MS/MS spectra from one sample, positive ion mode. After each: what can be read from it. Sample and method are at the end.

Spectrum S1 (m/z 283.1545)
1) 116.0696 ... 77
2) 160.0418 ... 82
3) 165.0895 ... 69 [C10H13O2+]
4) 177.0902 ... 117 [C11H13O2+]
5) 178.0983 ... 105
6) 189.1292 ... 108 [C13H17O+ loss of C2H6O4]
7) 191.1077 ... 70 [C12H15O2+ loss of C3H8O3]
8) 219.1384 ... 999 [C14H19O2+ loss of CH2O2 + H2O]
9) 220.1393 ... 89
10) 235.1344 ... 72 [C14H19O3+ loss of CH4O2]
Call: Ion C15H23O5+, likely [M+H]+ of C15H22O5; structure open. Eluted at 190 s.

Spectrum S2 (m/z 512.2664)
1) 126.0231 ... 183 [C2H8NO3S+]
2) 213.1232 ... 495
3) 333.2239 ... 205
4) 351.2316 ... 284
5) 476.2449 ... 999 [C26H38NO5S+ loss of 2 H2O]
6) 477.2498 ... 293
7) 482.7207 ... 178
8) 494.2525 ... 295 [C26H40NO6S+ loss of H2O]
9) 510.1893 ... 216
10) 512.2629 ... 182 [C26H42NO7S+ precursor]
Call: Composition C26H42NO7S+; not identified further. Class: Steroids and steroid derivatives. Eluted at 190 s.

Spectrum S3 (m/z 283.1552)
1) 120.0814 ... 88
2) 163.0747 ... 79 [C10H11O2+]
3) 164.0872 ... 79
4) 165.0910 ... 115 [C10H13O2+]
5) 177.0896 ... 237 [C11H13O2+]
6) 178.0968 ... 143
7) 189.1285 ... 244 [C13H17O+ loss of C2H6O4]
8) 190.1339 ... 89
9) 219.1385 ... 999 [C14H19O2+ loss of CH2O2 + H2O]
10) 220.1429 ... 225
Call: Ion C15H23O5+, likely [M+H]+ of C15H22O5; structure open. Eluted at 191 s.

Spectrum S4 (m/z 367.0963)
1) 105.0336 ... 132 [C7H5O+]
2) 114.0374 ... 62 [C5H8NS+]
3) 128.0537 ... 93 [C6H10NS+]
4) 160.0429 ... 999 [C6H10NO2S+]
5) 161.0475 ... 79
6) 174.0585 ... 101 [C7H12NO2S+]
7) 323.1053 ... 263 [C15H19N2O4S+ loss of CO2]
8) 324.1096 ... 48
9) 349.0871 ... 125 [C16H17N2O5S+ loss of H2O]
10) 367.0957 ... 287 [C16H19N2O6S+ precursor]
Call: Ion C16H19N2O6S+, likely [M+H]+ of C16H18N2O6S; structure open. Eluted at 191 s.
Structure candidates for C16H18N2O6S [M+H]+, most likely first: CC1(C)SC(C(NC(=O)C(=O)c2ccccc2)C(=O)O)NC1C(=O)O (in silico), p=0.15 | CC1(C)SC(C(=O)C(NC(=O)c2ccccc2)C(=O)O)NC1C(=O)O (in silico), p=0.06 | other, p=0.79

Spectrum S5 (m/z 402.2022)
1) 112.0765 ... 243 [C6H10NO+]
2) 116.0700 ... 318 [C5H10NO2+]
3) 130.0496 ... 63 [C5H8NO3+]
4) 140.0708 ... 999 [C7H10NO2+]
5) 141.0750 ... 90
6) 161.0920 ... 75 [C6H13N2O3+]
7) 259.1464 ... 183
8) 287.1382 ... 425 [C16H19N2O3+]
9) 288.1455 ... 79
10) 402.1979 ... 87 [C21H28N3O5+ precursor]
Call: Ion C21H28N3O5+, likely [M+H]+ of C21H27N3O5; structure open. Class: Polypeptides. Eluted at 195 s.
Structure candidates for C21H27N3O5 [M+H]+, most likely first: CC(=O)N1CCCC1C(=O)NC(Cc1ccccc1)C(=O)N1CCCC1C(=O)O (in silico), p=0.23 | other, p=0.77

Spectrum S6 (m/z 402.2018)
1) 112.0755 ... 275 [C6H10NO+]
2) 116.0700 ... 285 [C5H10NO2+]
3) 130.0522 ... 81
4) 140.0713 ... 999 [C7H10NO2+]
5) 141.0726 ... 54
6) 243.1130 ... 47 [C14H15N2O2+]
7) 259.1425 ... 185 [C15H19N2O2+]
8) 287.1402 ... 555 [C16H19N2O3+]
9) 288.1451 ... 61
10) 402.2016 ... 170 [C21H28N3O5+ precursor]
Call: Ion C21H28N3O5+, likely [M+H]+ of C21H27N3O5; structure open. Class: Polypeptides. Eluted at 196 s.
Structure candidates for C21H27N3O5 [M+H]+, most likely first: CC(=O)N1CCCC1C(=O)NC(Cc1ccccc1)C(=O)N1CCCC1C(=O)O (in silico), p=0.23 | other, p=0.77

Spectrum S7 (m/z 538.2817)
1) 126.0223 ... 279 [C2H8NO3S+]
2) 148.0045 ... 553
3) 213.1209 ... 155
4) 355.2695 ... 193
5) 480.2773 ... 319
6) 502.2581 ... 394
7) 518.2220 ... 271
8) 520.2661 ... 247 [C26H43NNaO6S+ loss of H2O]
9) 536.2324 ... 330
10) 538.2792 ... 999 [C26H45NNaO7S+ precursor]
Call: Composition C26H45NNaO7S+; not identified further. Class: Steroids and steroid derivatives. Eluted at 220 s.

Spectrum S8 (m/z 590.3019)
1) 126.0228 ... 403 [C2H8NO3S+]
2) 146.1666 ... 190 [C7H20N3+]
3) 213.1244 ... 999 [C10H17N2O3+]
4) 214.1289 ... 199
5) 324.1372 ... 224
6) 337.2500 ... 288
7) 462.2708 ... 350
8) 478.2634 ... 142
9) 480.2744 ... 522
10) 590.3011 ... 426 [C29H44N5O6S+ precursor]
Call: Ion C29H44N5O6S+, likely [M+H]+ of C29H43N5O6S; structure open. Class: Polypeptides. Eluted at 230 s.
Structure candidates for C29H43N5O6S [M+H]+, most likely first: CSCCC(NC(=O)C(N)C(C)C)C(=O)NC(Cc1ccccc1)C(=O)N1CCCC1C(=O)N1CCCC1C(=O)O (in silico), p=0.10 | other, p=0.90

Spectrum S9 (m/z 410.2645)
1) 116.0715 ... 154 [C5H10NO2+]
2) 168.1383 ... 363 [C10H18NO+]
3) 169.1430 ... 28
4) 196.1339 ... 999 [C11H18NO2+]
5) 197.1376 ... 115
6) 233.1537 ... 36
7) 267.2059 ... 148 [C15H27N2O2+]
8) 295.2012 ... 849 [C16H27N2O3+]
9) 296.2051 ... 143
10) 410.2647 ... 132 [C21H36N3O5+ precursor]
Call: Ion C21H36N3O5+, likely [M+H]+ of C21H35N3O5; structure open. Class: Carboxylic acids and derivatives. Eluted at 252 s.

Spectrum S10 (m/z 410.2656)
1) 116.0706 ... 178 [C5H10NO2+]
2) 168.1389 ... 559 [C10H18NO+]
3) 169.1420 ... 59
4) 196.1337 ... 999 [C11H18NO2+]
5) 197.1385 ... 88
6) 217.1588 ... 39
7) 267.2103 ... 126 [C20H27+]
8) 295.2018 ... 672 [C16H27N2O3+]
9) 296.2053 ... 93
10) 410.2641 ... 123 [C21H36N3O5+ precursor]
Call: Ion C21H36N3O5+, likely [M+H]+ of C21H35N3O5; structure open. Class: Carboxylic acids and derivatives. Eluted at 253 s.

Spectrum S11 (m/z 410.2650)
1) 116.0707 ... 131 [C5H10NO2+]
2) 168.1391 ... 468 [C10H18NO+]
3) 169.1404 ... 36
4) 196.1337 ... 999 [C11H18NO2+]
5) 197.1364 ... 91
6) 217.1602 ... 41 [C15H21O+]
7) 267.2071 ... 87 [C15H27N2O2+]
8) 295.2018 ... 708 [C16H27N2O3+]
9) 296.2036 ... 94
10) 410.2648 ... 137 [C21H36N3O5+ precursor]
Call: Ion C21H36N3O5+, likely [M+H]+ of C21H35N3O5; structure open. Class: Carboxylic acids and derivatives. Eluted at 254 s.

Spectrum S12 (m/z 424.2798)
1) 116.0698 ... 131 [C5H10NO2+]
2) 130.0513 ... 41 [C5H8NO3+]
3) 166.1247 ... 45
4) 168.1392 ... 661 [C10H18NO+]
5) 196.1339 ... 999 [C11H18NO2+]
6) 197.1373 ... 95
7) 281.2279 ... 133 [C21H29+]
8) 309.2155 ... 724 [C17H29N2O3+]
9) 310.2223 ... 91
10) 424.2766 ... 259 [C22H38N3O5+ precursor]
Call: Ion C22H38N3O5+, likely [M+H]+ of C22H37N3O5; structure open. Eluted at 279 s.

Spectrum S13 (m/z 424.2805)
1) 116.0708 ... 79 [C5H10NO2+]
2) 160.0443 ... 48
3) 168.1376 ... 349 [C10H18NO+]
4) 196.1340 ... 999 [C11H18NO2+]
5) 197.1394 ... 101
6) 281.2257 ... 120 [C21H29+]
7) 307.2003 ... 49 [C17H27N2O3+]
8) 309.2163 ... 596 [C17H29N2O3+]
9) 310.2202 ... 81
10) 424.2807 ... 184 [C22H38N3O5+ precursor]
Call: Ion C22H38N3O5+, likely [M+H]+ of C22H37N3O5; structure open. Eluted at 280 s.

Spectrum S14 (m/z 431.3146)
1) 159.1172 ... 100 [C12H15+]
2) 293.2113 ... 99 [C18H29O3+]
3) 295.2292 ... 176 [C18H31O3+]
4) 399.3285 ... 112
5) 411.2921 ... 100
6) 413.3048 ... 999 [C27H41O3+ loss of H2O]
7) 414.3095 ... 232
8) 416.2459 ... 167
9) 429.3020 ... 145
10) 431.3157 ... 544 [C27H43O4+ precursor]
Call: Composition C27H43O4+; not identified further. Eluted at 288 s.

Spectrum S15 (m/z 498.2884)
1) 126.0226 ... 408 [C2H8NO3S+]
2) 159.1180 ... 144 [C12H15+]
3) 165.0912 ... 201 [C10H13O2+]
4) 337.2511 ... 280 [C24H33O+]
5) 462.2667 ... 999 [C26H40NO4S+ loss of 2 H2O]
6) 463.2669 ... 280
7) 478.2518 ... 151
8) 479.2669 ... 151
9) 480.2766 ... 324 [C26H42NO5S+ loss of H2O]
10) 496.2793 ... 235
Call: Composition C26H44NO6S+; not identified further. Class: Steroids and steroid derivatives. Eluted at 288 s.

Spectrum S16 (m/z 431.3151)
1) 119.0854 ... 161 [C9H11+]
2) 145.1017 ... 147 [C11H13+]
3) 161.1322 ... 132 [C12H17+]
4) 171.1198 ... 147
5) 295.2291 ... 142 [C18H31O3+]
6) 411.2925 ... 135
7) 413.3037 ... 999 [C27H41O3+ loss of H2O]
8) 416.2537 ... 144
9) 429.2984 ... 143
10) 431.3160 ... 683 [C27H43O4+ precursor]
Call: Composition C27H43O4+; not identified further. Eluted at 289 s.

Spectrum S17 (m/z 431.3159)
1) 147.1154 ... 140 [C11H15+]
2) 159.1152 ... 104 [C12H15+]
3) 199.1474 ... 113 [C15H19+]
4) 241.1963 ... 124 [C18H25+]
5) 271.2065 ... 112 [C19H27O+]
6) 277.2163 ... 113 [C18H29O2+]
7) 413.3055 ... 999 [C27H41O3+ loss of H2O]
8) 414.3135 ... 245
9) 416.2461 ... 115
10) 431.3139 ... 565 [C27H43O4+ precursor]
Call: Composition C27H43O4+; not identified further. Class: Steroids and steroid derivatives. Eluted at 290 s.

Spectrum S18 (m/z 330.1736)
1) 122.0274 ... 56 [C3H8NO2S+]
2) 141.1283 ... 176 [C9H17O+]
3) 208.1704 ... 256 [C13H22NO+]
4) 209.1546 ... 375 [C13H21O2+]
5) 225.1313 ... 575 [C13H21OS+]
6) 226.1801 ... 65 [C13H24NO2+]
7) 266.1569 ... 97 [C15H24NOS+ loss of CH2O2 + H2O]
8) 312.1609 ... 254 [C16H26NO3S+ loss of H2O]
9) 313.1543 ... 62
10) 330.1733 ... 999 [C16H28NO4S+ precursor]
Call: Ion C16H28NO4S+, likely [M+H]+ of C16H27NO4S; structure open. Class: Carboxylic acids and derivatives. Eluted at 297 s.

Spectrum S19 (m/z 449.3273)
1) 147.1174 ... 397 [C11H15+]
2) 161.1352 ... 373
3) 271.2058 ... 932 [C19H27O+]
4) 273.2209 ... 476 [C19H29O+]
5) 395.2960 ... 681 [C27H39O2+ loss of 3 H2O]
6) 413.3053 ... 999 [C27H41O3+ loss of 2 H2O]
7) 414.3023 ... 320
8) 431.3121 ... 701 [C27H43O4+ loss of H2O]
9) 432.3211 ... 292
10) 449.3263 ... 598 [C27H45O5+ precursor]
Call: Composition C27H45O5+; not identified further. Eluted at 301 s.
Structure candidates, most likely first: CC(CCC(O)C(C)C1C(O)CC2C3C(O)CC4CC(O)CCC4(C)C3CCC21C)C(=O)O as [M+H-H2O]+, p=0.07 | CC1CCC2(OC1)OC1CC3C4CC(O)C5CC(O)CCC5(C)C4CCC3(C)C1C2(C)O as [M+H]+, p=0.05 | other, p=0.88

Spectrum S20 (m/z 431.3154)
1) 95.0860 ... 138 [C7H11+]
2) 130.0503 ... 233
3) 145.1011 ... 118 [C11H13+]
4) 159.1182 ... 133 [C12H15+]
5) 295.2250 ... 139 [C18H31O3+]
6) 395.2978 ... 183 [C27H39O2+ loss of 2 H2O]
7) 413.3040 ... 999 [C27H41O3+ loss of H2O]
8) 414.3120 ... 199
9) 429.3019 ... 340
10) 431.3123 ... 566 [C27H43O4+ precursor]
Call: Composition C27H43O4+; not identified further. Eluted at 306 s.

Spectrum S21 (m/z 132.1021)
1) 86.0950 ... 774 [C5H12N+ loss of CH2O2]
2) 87.0963 ... 132
3) 90.9477 ... 96
4) 97.0101 ... 109
5) 130.1204 ... 79
6) 132.1014 ... 999 [C6H14NO2+ precursor]
Call: Ion C6H14NO2+, likely [M+H]+ of C6H13NO2; structure open. Class: Carboxylic acids and derivatives. Eluted at 316 s.
Structure candidates for C6H13NO2 [M+H]+, most likely first: Leucine, CC(C)CC(N)C(=O)O, p=0.34 | other, p=0.66

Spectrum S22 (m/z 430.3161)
1) 85.0278 ... 62 [C4H5O2+]
2) 144.1014 ... 17 [C7H14NO2+]
3) 164.0393 ... 20
4) 287.2216 ... 71 [C16H31O4+]
5) 325.2376 ... 28 [C19H33O4+]
6) 395.2912 ... 37
7) 413.3047 ... 117
8) 414.3119 ... 27
9) 428.3020 ... 36
10) 430.3162 ... 999 [C23H44NO6+ precursor]
Call: Lipid: CAR 16:1;O2 (C23H43NO6, [M+H]+). Eluted at 332 s.

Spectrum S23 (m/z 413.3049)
1) 131.0854 ... 58 [C10H11+]
2) 157.1019 ... 70 [C12H13+]
3) 161.1334 ... 58 [C12H17+]
4) 169.1021 ... 46 [C13H13+]
5) 199.1492 ... 46 [C15H19+]
6) 301.2164 ... 38 [C20H29O2+]
7) 324.1972 ... 40
8) 395.2950 ... 346 [C27H39O2+ loss of H2O]
9) 396.2960 ... 76
10) 413.3052 ... 999 [C27H41O3+ precursor]
Call: Composition C27H41O3+; not identified further. Class: Steroids and steroid derivatives. Eluted at 332 s.
Structure candidates for C27H40O3 [M+H]+, most likely first: Calcipotriol, C=C1C(=CC=C2CCCC3(C)C2CCC3C(C)C=CC(O)C2CC2)CC(O)CC1O, p=0.24 | CC(=O)C(C)C=CC(C)C1CCC2C(C=CC3=C(C)C(O)CC(O)C3)=CCCC21C, p=0.06 | C=C1C(=CC=C2CCCC3(C)C2CCC3C(C)CCC(=O)C=CC)CC(O)CC1O, p=0.05 | C=C1C(=CC=C2CCCC3(C)C2CCC3C(C)C=CC2(O)CCC2)CC(O)CC1O, p=0.04 | other, p=0.61

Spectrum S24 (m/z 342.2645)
1) 85.0275 ... 296 [C4H5O2+]
2) 97.1046 ... 43
3) 121.1008 ... 52 [C9H13+]
4) 157.0518 ... 42
5) 219.1293 ... 44
6) 222.1869 ... 67 [C14H24NO+]
7) 223.1692 ... 85 [C14H23O2+]
8) 239.1463 ... 145
9) 283.1910 ... 127 [C16H27O4+ loss of C3H9N]
10) 342.2621 ... 999 [C19H36NO4+ precursor]
Call: Level 3: CAR 12:1 | C19H35NO4 | [M+H]+. Eluted at 335 s.

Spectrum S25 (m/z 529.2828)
1) 143.0860 ... 45 [C11H11+]
2) 159.1149 ... 47 [C12H15+]
3) 160.0429 ... 52
4) 197.0805 ... 78
5) 395.2947 ... 310 [C24H43O2S+]
6) 411.2910 ... 48
7) 413.3058 ... 999 [C24H45O3S+]
8) 414.3085 ... 256
9) 415.3080 ... 42
10) 431.3133 ... 59
Call: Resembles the [M+H]+ spectrum of CARP toxin (CC(CCCC(CO)COS(=O)(=O)O)C1CCC2C3C(O)CC4CC(O)CCC4(C)C3CC(O)C12C, m/z 533.3143); the precursor differs by -H4. 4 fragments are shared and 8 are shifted. Ion C27H45O8S+, neutral C27H44O8S. Treat the relationship as a lead only. Eluted at 335 s.

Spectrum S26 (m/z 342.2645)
1) 83.0863 ... 35 [C6H11+]
2) 85.0279 ... 309 [C4H5O2+]
3) 121.1046 ... 45
4) 144.1022 ... 59 [C7H14NO2+]
5) 157.0481 ... 41 [C7H9O4+]
6) 163.1484 ... 37 [C12H19+]
7) 239.1477 ... 78
8) 283.1895 ... 155 [C16H27O4+ loss of C3H9N]
9) 340.2462 ... 39
10) 342.2646 ... 999 [C19H36NO4+ precursor]
Call: acylcarnitine; CAR 12:1; C19H35NO4; [M+H]+. Eluted at 337 s.

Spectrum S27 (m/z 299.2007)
1) 131.0865 ... 20 [C10H11+]
2) 133.1030 ... 42
3) 145.1016 ... 205 [C11H13+]
4) 169.1040 ... 31
5) 173.1341 ... 20 [C13H17+]
6) 185.1329 ... 26 [C14H17+]
7) 197.1322 ... 21 [C15H17+]
8) 253.1955 ... 24 [C19H25+ loss of CH2O2]
9) 285.1878 ... 37
10) 299.2008 ... 999 [C20H27O2+ precursor]
Call: Composition C20H27O2+; not identified further. Eluted at 351 s.

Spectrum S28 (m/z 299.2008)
1) 131.0856 ... 28 [C10H11+]
2) 145.1019 ... 334 [C11H13+]
3) 146.1062 ... 36
4) 165.1659 ... 33
5) 169.1019 ... 30 [C13H13+]
6) 197.1316 ... 37 [C15H17+]
7) 284.1722 ... 32
8) 285.1888 ... 43
9) 297.1861 ... 27
10) 299.2017 ... 999 [C20H27O2+ precursor]
Call: Composition C20H27O2+; not identified further. Eluted at 352 s.
Structure candidates, most likely first: CC(C)(O)c1ccc2c(c1)CCC1C(C)(C(=O)O)CCCC21C as [M+H-H2O]+, p=0.30 | C=C(C)c1ccc2c(c1)CCC1C(C)(C(=O)O)CCCC21C as [M+H]+, p=0.14 | CC(C)c1ccc2c(c1)C(O)CC1C(C)(C(=O)O)CCCC21C as [M+H-H2O]+, p=0.05 | C=CCc1ccc2c(c1)CCC1C(C)(C(=O)O)CCCC21C as [M+H]+, p=0.05 | other, p=0.46

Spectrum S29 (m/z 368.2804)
1) 85.0280 ... 203 [C4H5O2+]
2) 129.0754 ... 55
3) 131.9745 ... 38
4) 144.1025 ... 83 [C7H14NO2+]
5) 189.1646 ... 83 [C14H21+]
6) 309.2077 ... 117 [C18H29O4+ loss of C3H9N]
7) 366.1610 ... 46
8) 366.2182 ... 83
9) 366.2608 ... 144
10) 368.2801 ... 999 [C21H38NO4+ precursor]
Call: acylcarnitine; CAR 14:2; C21H37NO4; [M+H]+. The chain is known only by its carbons and double bonds. Eluted at 360 s.

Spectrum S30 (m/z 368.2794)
1) 85.0284 ... 155 [C4H5O2+]
2) 107.0836 ... 17
3) 109.1022 ... 22 [C8H13+]
4) 119.0846 ... 15 [C9H11+]
5) 163.1521 ... 23
6) 189.1621 ... 20 [C14H21+]
7) 309.2101 ... 17
8) 324.1395 ... 18
9) 366.2672 ... 43
10) 368.2792 ... 999 [C21H38NO4+ precursor]
Call: Composition C21H38NO4+; not identified further. Class: Fatty Acyls. Eluted at 361 s.

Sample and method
Organism: Mus musculus
MS platform: maXis
Preparation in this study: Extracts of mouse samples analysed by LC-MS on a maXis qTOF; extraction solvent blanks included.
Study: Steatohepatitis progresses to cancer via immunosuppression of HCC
